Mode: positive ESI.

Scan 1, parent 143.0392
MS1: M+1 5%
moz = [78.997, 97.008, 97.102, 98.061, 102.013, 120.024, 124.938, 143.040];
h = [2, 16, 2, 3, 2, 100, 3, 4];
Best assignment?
Not annotated. RT = 925 s CE 35.

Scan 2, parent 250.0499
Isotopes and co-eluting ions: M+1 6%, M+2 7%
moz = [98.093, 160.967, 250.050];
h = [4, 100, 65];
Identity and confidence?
The ion is C7H17KNO4S+. This ion alone may not settle the call. RT = 1031 s CE 35.
Peaks:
  160.967 = C3H6KO3S+ (C4H11NO lost)
  250.050 = C7H17KNO4S+ (precursor)

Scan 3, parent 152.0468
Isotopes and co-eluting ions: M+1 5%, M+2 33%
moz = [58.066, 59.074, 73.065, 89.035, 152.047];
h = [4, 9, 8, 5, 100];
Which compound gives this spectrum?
The ion is C6H11KNO+. This ion alone may not settle the call. RT = 1048 s CE 35.
Peaks:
  58.066 = C3H8N+ (C3H3KO lost)
  73.065 = C4H9O+ (C2H2KN lost)
  152.047 = C6H11KNO+ (precursor)

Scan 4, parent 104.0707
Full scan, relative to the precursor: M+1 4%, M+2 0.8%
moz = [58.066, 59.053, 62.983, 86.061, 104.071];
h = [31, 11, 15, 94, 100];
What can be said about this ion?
The ion is C4H10NO2+. RT = 1048 s CE 35.
Possible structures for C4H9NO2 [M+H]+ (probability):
  1-amino-1-hydroxybutan-2-one, CCC(=O)C(N)O, p=0.11
  3-aminoisobutanoic acid, CC(CN)C(=O)O, p=0.05
  4-amino-3-hydroxybutan-2-one, CC(=O)C(O)CN, p=0.03
  none of these, p=0.81
Peaks:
  58.066 = C3H8N+ (CH2O2 lost)
  86.061 = C4H8NO+ (H2O lost)
  104.071 = C4H10NO2+ (precursor)

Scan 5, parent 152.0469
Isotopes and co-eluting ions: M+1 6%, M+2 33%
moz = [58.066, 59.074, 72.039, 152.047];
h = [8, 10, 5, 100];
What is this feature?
The ion is C6H11KNO+. This ion alone may not settle the call. RT = 1070 s CE 35.
Peaks:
  58.066 = C3H8N+ (C3H3KO lost)
  152.047 = C6H11KNO+ (precursor)

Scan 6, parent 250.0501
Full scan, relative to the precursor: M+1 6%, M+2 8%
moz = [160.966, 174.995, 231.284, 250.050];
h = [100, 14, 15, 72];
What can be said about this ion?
The ion is C7H17KNO4S+. This ion alone may not settle the call. RT = 1077 s CE 35.
Peaks:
  160.966 = C3H6KO3S+ (C4H11NO lost)
  250.050 = C7H17KNO4S+ (precursor)

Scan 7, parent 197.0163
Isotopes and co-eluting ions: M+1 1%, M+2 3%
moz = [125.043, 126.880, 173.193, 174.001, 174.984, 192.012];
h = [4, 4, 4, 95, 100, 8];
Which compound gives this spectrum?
Not annotated. RT = 1106 s CE 35.

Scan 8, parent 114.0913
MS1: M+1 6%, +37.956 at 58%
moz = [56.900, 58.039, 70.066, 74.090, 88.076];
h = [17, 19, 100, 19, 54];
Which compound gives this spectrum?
The ion is C6H12NO+. RT = 1120 s CE 35.
Possible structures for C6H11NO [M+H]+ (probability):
  2,4,5-trimethyl-2,5-dihydro-1,3-oxazole, CC1=NC(C)OC1C, p=0.26
  none of these, p=0.74
Peaks:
  70.066 = C4H8N+ (C2H4O lost)
  88.076 = C4H10NO+ (C2H2 lost)

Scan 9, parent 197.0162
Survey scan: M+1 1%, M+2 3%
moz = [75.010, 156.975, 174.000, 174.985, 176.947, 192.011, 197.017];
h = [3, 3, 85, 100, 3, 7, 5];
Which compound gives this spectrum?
Not annotated. RT = 1135 s CE 35.

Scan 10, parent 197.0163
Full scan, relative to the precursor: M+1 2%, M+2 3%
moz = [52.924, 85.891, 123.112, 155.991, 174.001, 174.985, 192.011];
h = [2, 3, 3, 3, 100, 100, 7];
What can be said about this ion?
Unknown. RT = 1182 s CE 35.

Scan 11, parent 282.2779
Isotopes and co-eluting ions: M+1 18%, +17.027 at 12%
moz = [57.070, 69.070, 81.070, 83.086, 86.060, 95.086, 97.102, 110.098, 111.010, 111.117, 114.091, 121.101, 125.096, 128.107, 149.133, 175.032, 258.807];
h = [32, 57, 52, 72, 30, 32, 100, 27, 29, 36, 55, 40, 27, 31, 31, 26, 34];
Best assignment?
Tentative: FA 18:1 amide (C18H35NO, [M+H]+). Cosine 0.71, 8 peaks. RT = 1252 s CE 35.
Peaks:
  57.070 = C4H9+
  69.070 = C5H9+
  81.070 = C6H9+
  83.086 = C6H11+
  95.086 = C7H11+
  97.102 = C7H13+
  111.117 = C8H15+
  121.101 = C9H13+

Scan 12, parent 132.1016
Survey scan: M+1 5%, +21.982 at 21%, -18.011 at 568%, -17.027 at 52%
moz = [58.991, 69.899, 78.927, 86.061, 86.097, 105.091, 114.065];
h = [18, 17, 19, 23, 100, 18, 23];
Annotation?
C6H14NO2+; most likely C6H13NO2 as [M+H]+. No structure assigned. RT = 1276 s CE 35.
Possible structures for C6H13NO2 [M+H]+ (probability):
  Isoleucine, CCC(C)C(N)C(=O)O, p=0.15
  Leucine, CC(C)CC(N)C(=O)O, p=0.05
  none of these, p=0.80
Peaks:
  86.061 = C4H8NO+ (C2H6O lost)
  86.097 = C5H12N+ (CH2O2 lost)
  105.091 = C5H13O2+ (HCN lost)

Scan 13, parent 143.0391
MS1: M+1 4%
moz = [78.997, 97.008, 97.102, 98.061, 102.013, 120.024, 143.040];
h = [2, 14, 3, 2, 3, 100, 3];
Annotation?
Not annotated. RT = 1332 s CE 35.

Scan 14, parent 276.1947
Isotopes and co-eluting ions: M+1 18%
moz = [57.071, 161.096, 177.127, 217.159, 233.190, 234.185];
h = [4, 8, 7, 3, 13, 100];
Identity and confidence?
The ion is C17H26NO2+. RT = 1366 s CE 35.
Possible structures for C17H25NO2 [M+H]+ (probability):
  CC(C)(C)c1cc(C2CC(=O)N2)cc(C(C)(C)C)c1O (in silico), p=0.10
  3-(3,5-ditert-butyl-2-hydroxyphenyl)prop-2-enamide, CC(C)(C)c1cc(C=CC(N)=O)c(O)c(C(C)(C)C)c1, p=0.03
  none of these, p=0.87
Peaks:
  57.071 = C4H9+
  161.096 = C11H13O+
  177.127 = C12H17O+ (C5H9NO lost)
  233.190 = C16H25O+ (HNCO lost)
  234.185 = C15H24NO+ (C2H2O lost)

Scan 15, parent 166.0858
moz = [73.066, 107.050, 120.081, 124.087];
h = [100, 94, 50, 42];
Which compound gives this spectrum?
C9H12NO2+; most likely C9H11NO2 as [M+H]+. No structure assigned. RT = 1376 s CE 35.
Possible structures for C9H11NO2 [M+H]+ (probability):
  Phenylalanine, NC(Cc1ccccc1)C(=O)O, p=0.15
  3-amino-3-phenylpropionic acid, NC(CC(=O)O)c1ccccc1, p=0.10
  N-[hydroxy(phenyl)methyl]acetamide, CC(=O)NC(O)c1ccccc1, p=0.03
  none of these, p=0.72
Peaks:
  73.066 = C4H9O+ (C5H3NO lost)
  107.050 = C7H7O+ (C2H5NO lost)
  120.081 = C8H10N+ (CH2O2 lost)

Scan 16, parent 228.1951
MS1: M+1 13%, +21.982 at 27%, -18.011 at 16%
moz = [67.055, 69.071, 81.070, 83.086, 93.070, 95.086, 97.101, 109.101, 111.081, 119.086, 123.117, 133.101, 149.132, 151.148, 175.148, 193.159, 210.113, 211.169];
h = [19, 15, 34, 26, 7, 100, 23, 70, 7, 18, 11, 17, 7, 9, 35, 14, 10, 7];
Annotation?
The ion is C13H26NO2+. RT = 1379 s CE 35.
Peaks:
  67.055 = C5H7+
  69.071 = C5H9+
  81.070 = C6H9+
  83.086 = C6H11+
  93.070 = C7H9+
  95.086 = C7H11+
  97.101 = C7H13+
  109.101 = C8H13+
  111.081 = C7H11O+
  119.086 = C9H11+
  123.117 = C9H15+
  133.101 = C10H13+ (C3H13NO2 lost)
  149.132 = C11H17+ (C2H9NO2 lost)
  151.148 = C11H19+ (C2H7NO2 lost)
  175.148 = C13H19+ (2 H2O + NH3 lost)
  193.159 = C13H21O+ (H2O + NH3 lost)
  211.169 = C13H23O2+ (NH3 lost)

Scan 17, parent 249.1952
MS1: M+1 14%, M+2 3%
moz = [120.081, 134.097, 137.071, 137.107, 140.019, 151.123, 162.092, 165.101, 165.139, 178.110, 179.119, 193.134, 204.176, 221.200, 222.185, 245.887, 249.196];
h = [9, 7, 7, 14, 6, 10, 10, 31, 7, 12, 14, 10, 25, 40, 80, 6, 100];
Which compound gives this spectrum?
The ion is C15H25N2O+. RT = 1386 s CE 35.
Peaks:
  120.081 = C8H10N+
  134.097 = C9H12N+
  137.071 = C7H9N2O+
  137.107 = C8H13N2+
  151.123 = C9H15N2+ (C6H10O lost)
  162.092 = C10H12NO+ (C5H13N lost)
  165.101 = C9H13N2O+ (C6H12 lost)
  165.139 = C10H17N2+ (C5H8O lost)
  178.110 = C10H14N2O+•
  179.119 = C10H15N2O+ (C5H10 lost)
  193.134 = C11H17N2O+ (C4H8 lost)
  204.176 = C14H22N+ (CH3NO lost)
  221.200 = C14H25N2+ (CO lost)
  222.185 = C14H24NO+ (HCN lost)
  249.196 = C15H25N2O+ (precursor)

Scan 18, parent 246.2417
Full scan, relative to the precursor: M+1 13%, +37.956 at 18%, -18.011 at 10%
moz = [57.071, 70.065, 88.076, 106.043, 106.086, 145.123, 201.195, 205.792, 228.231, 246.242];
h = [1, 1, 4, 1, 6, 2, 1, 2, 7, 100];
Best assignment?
The ion is C14H32NO2+. RT = 1400 s CE 35.
Peaks:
  57.071 = C4H9+
  145.123 = C8H17O2+
  228.231 = C14H30NO+ (H2O lost)
  246.242 = C14H32NO2+ (precursor)

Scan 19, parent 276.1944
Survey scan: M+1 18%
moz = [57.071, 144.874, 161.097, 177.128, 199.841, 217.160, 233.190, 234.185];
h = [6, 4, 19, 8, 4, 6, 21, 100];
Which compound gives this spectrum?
The ion is C17H26NO2+. RT = 1418 s CE 35.
Possible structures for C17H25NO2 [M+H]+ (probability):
  CC(C)(C)c1cc(C2CC(=O)N2)cc(C(C)(C)C)c1O (in silico), p=0.10
  3-(3,5-ditert-butyl-2-hydroxyphenyl)prop-2-enamide, CC(C)(C)c1cc(C=CC(N)=O)c(O)c(C(C)(C)C)c1, p=0.03
  none of these, p=0.87
Peaks:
  57.071 = C4H9+
  161.097 = C11H13O+
  177.128 = C12H17O+ (C5H9NO lost)
  217.160 = C15H21O+ (C2H5NO lost)
  233.190 = C16H25O+ (HNCO lost)
  234.185 = C15H24NO+ (C2H2O lost)

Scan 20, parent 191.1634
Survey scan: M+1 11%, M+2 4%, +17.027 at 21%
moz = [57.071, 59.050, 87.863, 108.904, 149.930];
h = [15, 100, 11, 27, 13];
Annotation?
C10H23O3+; most likely C10H22O3 as [M+H]+. No structure assigned. RT = 1432 s CE 35.
Peaks:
  57.071 = C4H9+
  59.050 = C3H7O+

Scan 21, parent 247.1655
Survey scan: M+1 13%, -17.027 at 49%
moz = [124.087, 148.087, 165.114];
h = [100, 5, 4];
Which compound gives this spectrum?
The ion is C12H19N6+. This ion alone may not settle the call. RT = 1461 s CE 35.
Peaks:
  124.087 = C6H10N3+
  148.087 = C8H10N3+ (C4H9N3 lost)
  165.114 = C8H13N4+ (C4H6N2 lost)

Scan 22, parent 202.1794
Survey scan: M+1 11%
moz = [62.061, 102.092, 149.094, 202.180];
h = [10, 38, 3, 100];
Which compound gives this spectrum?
The ion is C11H24NO2+. RT = 1464 s CE 35.
Possible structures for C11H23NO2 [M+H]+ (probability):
  4-Hydroxy-1-(2-hydroxyethyl)-2,2,6,6-tetramethylpiperidine, CC1(C)CC(O)CC(C)(C)N1CCO, p=0.46
  none of these, p=0.54
Peaks:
  62.061 = C2H8NO+
  102.092 = C5H12NO+
  202.180 = C11H24NO2+ (precursor)

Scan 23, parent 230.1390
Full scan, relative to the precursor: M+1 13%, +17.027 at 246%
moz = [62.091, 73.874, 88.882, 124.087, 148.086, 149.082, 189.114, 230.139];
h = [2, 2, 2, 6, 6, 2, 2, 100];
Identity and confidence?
The ion is C12H16N5+. RT = 1464 s CE 35.
Peaks:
  124.087 = C6H10N3+
  148.086 = C8H10N3+ (C4H6N2 lost)
  149.082 = C7H9N4+ (C5H7N lost)
  189.114 = C10H13N4+ (C2H3N lost)
  230.139 = C12H16N5+ (precursor)

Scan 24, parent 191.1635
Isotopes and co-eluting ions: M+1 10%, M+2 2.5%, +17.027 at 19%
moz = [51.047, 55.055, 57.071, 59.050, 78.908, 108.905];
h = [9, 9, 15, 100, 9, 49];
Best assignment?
C10H23O3+; most likely C10H22O3 as [M+H]+. No structure assigned. Class: Organooxygen compounds. RT = 1468 s CE 35.
Peaks:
  55.055 = C4H7+
  57.071 = C4H9+
  59.050 = C3H7O+

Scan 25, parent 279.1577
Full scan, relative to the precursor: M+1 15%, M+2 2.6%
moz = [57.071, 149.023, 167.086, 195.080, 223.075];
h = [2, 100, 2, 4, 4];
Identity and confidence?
C16H23O4+; most likely C16H22O4 as [M+H]+. No structure assigned. Class: Benzene and substituted derivatives. RT = 1542 s CE 35.
Possible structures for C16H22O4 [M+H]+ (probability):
  Diisobutyl phthalate, CC(C)COC(=O)c1ccccc1C(=O)OCC(C)C, p=0.29
  Dibutyl phthalate, CCCCOC(=O)c1ccccc1C(=O)OCCCC, p=0.08
  none of these, p=0.63
Peaks:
  149.023 = C8H5O3+
  195.080 = C14H11O+ (C2H12O3 lost)

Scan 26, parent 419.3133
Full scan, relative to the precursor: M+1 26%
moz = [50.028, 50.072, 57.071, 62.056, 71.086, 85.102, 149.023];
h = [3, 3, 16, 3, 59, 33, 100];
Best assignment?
Precursor ion composition C26H43O4+; no structure assigned. RT = 1581 s CE 35.
Peaks:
  57.071 = C4H9+
  71.086 = C5H11+
  85.102 = C6H13+
  149.023 = C8H5O3+

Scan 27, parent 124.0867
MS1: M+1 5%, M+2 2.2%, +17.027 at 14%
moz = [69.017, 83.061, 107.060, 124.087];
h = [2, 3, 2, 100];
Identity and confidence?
The ion is C6H10N3+. RT = 1626 s CE 35.
Peaks:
  83.061 = C4H7N2+ (C2H3N lost)
  107.060 = C6H7N2+ (NH3 lost)
  124.087 = C6H10N3+ (precursor)

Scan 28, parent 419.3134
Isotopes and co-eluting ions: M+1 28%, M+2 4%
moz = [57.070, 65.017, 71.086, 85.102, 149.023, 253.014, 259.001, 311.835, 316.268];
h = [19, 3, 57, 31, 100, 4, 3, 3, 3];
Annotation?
Precursor ion composition C26H43O4+; no structure assigned. RT = 1654 s CE 35.
Peaks:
  57.070 = C4H9+
  71.086 = C5H11+
  85.102 = C6H13+
  149.023 = C8H5O3+

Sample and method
Sample origin: Mus musculus
Mass spectrometer: Thermo Q Exactive Orbitrap
Material: maternal serum
Health: diabetic pregnancy (hyperglycemic)
Treatment: 13C-glucose infusion of dam for 3 hours
Genotype: Akita diabetic dam
Time: embryonic day 18
Title: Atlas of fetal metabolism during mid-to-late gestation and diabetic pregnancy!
